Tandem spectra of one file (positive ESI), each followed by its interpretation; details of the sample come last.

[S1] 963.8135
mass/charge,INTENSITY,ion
704.083,4,
626.805,3,
406.956,3,
399.356,3,
381.419,3,
91.934,19,
91.927,9,
89.116,4,
88.113,100,C5H14N+
84.912,14,
Interpretation: The ion is C61H107N2O6+. This ion alone may not settle the call. Eluted at 965 s.

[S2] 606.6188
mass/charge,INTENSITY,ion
606.622,43,C40H80NO2+ precursor
588.610,20,C40H78NO+ (loss of H2O)
340.358,25,C22H46NO+
267.288,12,
266.285,100,C18H36N+
265.273,16,
264.269,14,C18H34N+
95.086,8,C7H11+
83.086,7,C6H11+
69.071,10,C5H9+
Interpretation: Formula only (level 4): ion C40H80NO2+; adduct uncertain. Eluted at 873 s.

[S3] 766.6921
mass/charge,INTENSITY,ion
577.521,40,C37H69O4+
493.427,100,C31H57O4+
467.411,54,C29H55O4+
95.086,86,C7H11+
85.102,44,C6H13+
83.086,45,C6H11+
81.071,65,C6H9+
71.086,59,C5H11+
69.071,41,C5H9+
57.071,51,C4H9+
Interpretation: [M+NH4]+ of TG 44:1, C47H88O6 (rule-based lipid annotation). Eluted at 952 s.

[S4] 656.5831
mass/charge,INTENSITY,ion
551.505,28,C35H67O4+
384.319,18,
383.317,100,C23H43O4+
109.102,13,C8H13+
95.086,22,C7H11+
85.102,16,C6H13+
81.071,13,C6H9+
71.086,26,C5H11+
71.050,21,C4H7O+
57.071,19,C4H9+
Interpretation: C39H78NO6+; most likely C39H74O6 as [M+NH4]+. No structure assigned. Class: Glycerolipids. Eluted at 883 s.

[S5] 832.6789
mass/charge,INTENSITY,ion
467.411,46,C29H55O4+
367.337,80,C27H43+
184.074,58,
109.102,53,C8H13+
95.086,100,C7H11+
88.113,53,C5H14N+
81.071,91,C6H9+
71.086,57,C5H11+
67.055,52,C5H7+
59.061,57,
Interpretation: Lipid: PC 39:0 (C47H94NO8P, [M+H]+). Sum composition; the individual chains are not resolved. Eluted at 903 s.

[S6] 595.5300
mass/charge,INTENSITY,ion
578.524,25,
577.521,100,C37H69O4+ (loss of H2O)
339.290,39,C21H39O3+
313.274,54,C19H37O3+
95.086,38,C7H11+
83.086,30,C6H11+
81.071,34,C6H9+
71.086,31,C5H11+
69.071,30,C5H9+
57.071,26,C4H9+
Interpretation: C37H71O5+; most likely C37H70O5 as [M+H]+. No structure assigned. Class: Glycerolipids. Eluted at 837 s.

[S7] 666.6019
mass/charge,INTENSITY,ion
631.569,76,C41H75O4+ (loss of H2O + NH3)
367.322,100,C23H43O3+
339.291,99,C21H39O3+
109.102,28,C8H13+
97.102,33,C7H13+
95.086,50,C7H11+
83.086,37,C6H11+
81.071,47,C6H9+
69.071,51,C5H9+
67.055,35,C5H7+
Interpretation: The ion is C41H80NO5+. Class: Glycerolipids. Eluted at 870 s.

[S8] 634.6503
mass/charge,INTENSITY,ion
634.651,56,C42H84NO2+ precursor
616.641,26,C42H82NO+ (loss of H2O)
368.390,25,C24H50NO+
268.301,52,C18H38N+
267.288,11,
266.285,100,C18H36N+
265.273,35,
264.269,37,C18H34N+
83.086,10,C6H11+
69.071,14,C5H9+
Interpretation: The ion is C42H84NO2+. Eluted at 899 s.

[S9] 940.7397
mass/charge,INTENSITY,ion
621.490,100,C41H65O4+
131.086,56,C10H11+
119.086,46,C9H11+
105.071,54,C8H9+
95.086,77,C7H11+
93.071,65,C7H9+
91.055,84,C7H7+
81.071,89,C6H9+
79.055,63,C6H7+
67.055,81,C5H7+
Interpretation: The ion is C61H98NO6+. Class: Glycerolipids. Eluted at 905 s.

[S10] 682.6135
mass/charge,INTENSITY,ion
385.347,42,C27H45O+
369.353,100,C27H45+
367.337,91,C27H43+
161.133,39,C12H17+
159.117,42,C12H15+
147.117,41,C11H15+
133.102,25,C10H13+
109.102,35,C8H13+
95.086,43,C7H11+
81.071,37,C6H9+
Interpretation: C45H80NO3+; most likely C45H76O3 as [M+NH4]+. No structure assigned. Class: Steroids and steroid derivatives. Eluted at 942 s.

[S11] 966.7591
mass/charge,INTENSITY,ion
647.506,60,C43H67O4+
621.490,61,C41H65O4+
131.086,50,C10H11+
105.071,48,C8H9+
95.086,80,C7H11+
93.071,70,C7H9+
91.055,82,C7H7+
81.071,100,C6H9+
79.055,66,C6H7+
67.055,90,C5H7+
Interpretation: The ion is C63H100NO6+. Class: Glycerolipids. Eluted at 914 s.

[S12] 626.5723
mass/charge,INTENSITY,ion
591.537,100,C38H71O4+ (loss of H2O + NH3)
339.290,98,C21H39O3+
327.290,97,C20H39O3+
97.102,32,C7H13+
95.086,39,C7H11+
83.086,33,C6H11+
81.071,43,C6H9+
71.086,42,C5H11+
69.071,38,C5H9+
57.071,39,C4H9+
Interpretation: diacylglycerol; DG 17:0_18:1; C38H72O5; [M+NH4]+. Double-bond positions are not determined. Eluted at 855 s.

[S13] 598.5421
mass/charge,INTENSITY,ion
563.505,100,C36H67O4+ (loss of H2O + NH3)
339.291,52,C21H39O3+
325.275,41,C20H37O3+
313.274,43,C19H37O3+
299.259,54,C18H35O3+
95.086,46,C7H11+
88.113,78,
81.071,36,C6H9+
71.086,44,C5H11+
69.071,36,C5H9+
Interpretation: The ion is C36H72NO5+. Class: Glycerolipids. Eluted at 824 s.

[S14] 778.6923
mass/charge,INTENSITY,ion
577.521,100,C37H69O4+
505.427,44,C32H57O4+
479.411,27,C30H55O4+
97.102,25,C7H13+
95.086,38,C7H11+
83.086,43,C6H11+
81.071,34,C6H9+
71.086,25,C5H11+
69.071,37,C5H9+
59.061,57,
Interpretation: The ion is C48H92NO6+. Class: Glycerolipids. Eluted at 945 s.

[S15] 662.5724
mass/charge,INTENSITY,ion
607.392,28,
495.267,55,
439.205,27,
341.306,72,C21H41O3+
339.290,100,C21H39O3+
95.086,41,C7H11+
93.071,24,C7H9+
81.071,40,C6H9+
67.055,28,C5H7+
57.071,27,C4H9+
Interpretation: Lipid: DG 38:4 (C41H72O5, [M+NH4]+). Sum composition; the individual chains are not resolved. Eluted at 834 s.

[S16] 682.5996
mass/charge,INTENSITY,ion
577.521,43,C37H69O4+
409.332,100,C25H45O4+
383.317,58,C23H43O4+
95.086,38,C7H11+
83.086,24,C6H11+
81.071,30,C6H9+
71.086,26,C5H11+
71.050,34,C4H7O+
69.071,26,C5H9+
59.061,30,
Interpretation: Level 3: TG 38:1 | C41H76O6 | [M+NH4]+. Sum composition; the individual chains are not resolved. Eluted at 881 s.

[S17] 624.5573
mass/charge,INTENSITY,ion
589.521,70,C38H69O4+ (loss of H2O + NH3)
339.290,59,C21H39O3+
327.290,21,C20H39O3+
325.275,54,C20H37O3+
95.086,33,C7H11+
83.086,24,C6H11+
81.071,32,C6H9+
69.071,29,C5H9+
67.055,23,C5H7+
59.061,100,
Interpretation: Fragments are those of a diacylglycerol. Mass fits DG 35:2, C38H70O5, as [M+NH4]+. Only the total of carbons and double bonds is known. Eluted at 825 s.

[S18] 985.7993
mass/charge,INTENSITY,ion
913.747,18,C59H97N2O5+ (loss of C4H8O)
713.429,32,
712.430,17,
711.426,17,
551.505,26,C35H67O4+
109.102,15,C8H13+
95.086,35,C7H11+
88.113,100,C5H14N+
81.071,28,C6H9+
71.086,17,C5H11+
Interpretation: The ion is C63H105N2O6+. This ion alone may not settle the call. Eluted at 942 s.

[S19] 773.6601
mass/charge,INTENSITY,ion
773.651,3,C44H90N2O6P+ precursor
185.077,4,
184.074,100,
125.000,10,C2H6O4P+
86.097,17,C5H12N+
60.082,3,
59.061,5,C2H7N2+
Interpretation: C44H90N2O6P+; most likely C44H89N2O6P as [M+H]+. No structure assigned. Class: Sphingolipids. Eluted at 822 s.

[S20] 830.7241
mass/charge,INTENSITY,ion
533.458,30,C34H61O4+
400.367,42,
399.363,100,C28H47O+
184.074,51,
109.102,29,C8H13+
95.086,59,C7H11+
81.071,55,C6H9+
69.071,27,C5H9+
67.055,37,C5H7+
59.061,42,
Interpretation: Lipid: TG 49:4 (C52H92O6, [M+NH4]+). Eluted at 940 s.

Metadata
Species: Homo sapiens
Mass spectrometer: Q-Exactive
Preparation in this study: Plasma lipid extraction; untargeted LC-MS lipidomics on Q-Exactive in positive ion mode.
Run details: clinical group: normal control; method: positive mode LC-MS, Q-Exactive; material: plasma
Study: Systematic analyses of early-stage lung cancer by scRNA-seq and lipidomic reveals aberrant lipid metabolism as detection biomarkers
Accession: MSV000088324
